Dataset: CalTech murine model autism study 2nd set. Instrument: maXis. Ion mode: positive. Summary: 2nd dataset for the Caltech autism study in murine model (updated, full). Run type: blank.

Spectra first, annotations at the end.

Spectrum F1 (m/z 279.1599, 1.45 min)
m/z 149.0247  999 C8H5O3+ (loss of C8H18O) | 205.0874  204 C12H13O3+ (loss of C4H10O) | 119.0880  169 | 245.9086  119 | 121.0276  104 C7H5O2+ (loss of C9H18O2) | 213.9107  81 | 214.9935  81 | 192.1369  77 | 156.9865  73 | 191.0862  73 C15H11+ (loss of CH12O4)
Spectrum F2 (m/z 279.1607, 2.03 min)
m/z 149.0248  999 C8H5O3+ (loss of C8H18O) | 205.0860  157 C12H13O3+ (loss of C4H10O) | 193.0493  117 C10H9O4+ (loss of C6H14) | 139.0824  106 | 121.0286  102 C7H5O2+ (loss of C9H18O2) | 177.1080  102 | 243.0946  98 | 196.0189  95 | 224.1004  91 | 167.0346  84 C8H7O4+ (loss of C8H16) | 250.1287  84 | 257.2453  84 | 113.0610  80 C6H9O2+ (loss of C10H14O2) | 148.9679  80
Spectrum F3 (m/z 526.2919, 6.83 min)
m/z 385.2745  999 C25H37O3+ (loss of C2H8NO4P) | 526.2892  181 | 386.2756  122 | 163.1106  109 | 99.0801  77 C6H11O+ | 354.2907  75 | 295.2274  69 C18H31O3+ | 524.2866  69 | 175.1562  67 | 107.0868  61 C8H11+ | 95.0861  59 C7H11+ | 128.0760  59 | 195.0068  58 | 252.1415  55
Spectrum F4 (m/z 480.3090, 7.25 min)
m/z 339.2899  999 C21H39O3+ (loss of C2H8NO4P) | 480.3099  190 C23H47NO7P+ precursor | 340.2954  161 | 242.2837  56 C16H36N+ | 308.2991  54 | 121.1051  50 | 167.0506  42 C12H7O+ | 200.1119  42 | 308.1816  42 | 123.0087  41
Spectrum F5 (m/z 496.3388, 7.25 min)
m/z 496.3387  999 C24H51NO7P+ precursor | 184.0732  838 C5H15NO4P+ | 104.1069  396 C5H14NO+ | 171.0118  61 | 313.2669  57 | 478.3275  51 C24H49NO6P+ (loss of H2O) | 476.2214  49 | 285.1327  46 | 401.2126  46 | 124.9992  45 C2H6O4P+ | 342.2101  40 | 382.8752  39 | 463.2509  39 | 173.0779  37
Spectrum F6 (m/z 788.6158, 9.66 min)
m/z 184.0732  999 C5H15NO4P+ | 788.6223  551 C44H87NO8P+ precursor | 605.5536  103 C39H73O4+ (loss of C5H14NO4P) | 185.0748  58
Spectrum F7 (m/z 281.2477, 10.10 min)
m/z 281.2486  999 C18H33O2+ precursor | 85.0280  144 C4H5O2+ (loss of C14H28) | 101.0603  66 C5H9O2+ (loss of C13H24) | 81.0713  42 C6H9+ | 107.0832  23 | 95.0844  23 | 231.8959  23 | 151.1485  20 C11H19+ (loss of C7H14O2) | 137.1358  19 | 121.0989  18 | 239.2380  18 C16H31O+ (loss of C2H2O) | 257.1453  18 | 242.2968  17 | 98.1029  16
Spectrum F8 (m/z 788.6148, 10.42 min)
m/z 184.0741  999 C5H15NO4P+ | 788.6164  378 C44H87NO8P+ precursor | 605.5429  105 | 185.0776  58 | 124.9987  57

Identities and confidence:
F1 (279.1599): Likely formula C16H22O4 ([M+H]+, ion C16H23O4+).
Chance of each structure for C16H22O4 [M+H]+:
Dibutyl phthalate, CCCCOC(=O)c1ccccc1C(=O)OCCCC (0.47)
Diisobutyl phthalate, CC(C)COC(=O)c1ccccc1C(=O)OCC(C)C (0.04)
something else (0.49)
F2 (279.1607): Likely formula C16H22O4 ([M+H]+, ion C16H23O4+).
Chance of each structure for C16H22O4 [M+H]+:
Dibutyl phthalate, CCCCOC(=O)c1ccccc1C(=O)OCCCC (0.06)
Diisobutyl phthalate, CC(C)COC(=O)c1ccccc1C(=O)OCC(C)C (0.04)
something else (0.90)
F3 (526.2919): [M+H]+ of LPE 22:6, C27H44NO7P (rule-based lipid annotation).
F4 (480.3090): Level 3: LPE 18:1 | C23H46NO7P | [M+H]+.
F5 (496.3388): Fragments are those of a lysophosphatidylcholine. Mass fits LPC 16:0, C24H50NO7P, as [M+H]+.
F6 (788.6158): [M+H]+ of PC 36:1, C44H86NO8P (rule-based lipid annotation).
F7 (281.2477): Ion formula C18H33O2+; adduct and structure open.
F8 (788.6148): Lipid: PC 36:1 (C44H86NO8P, [M+H]+).
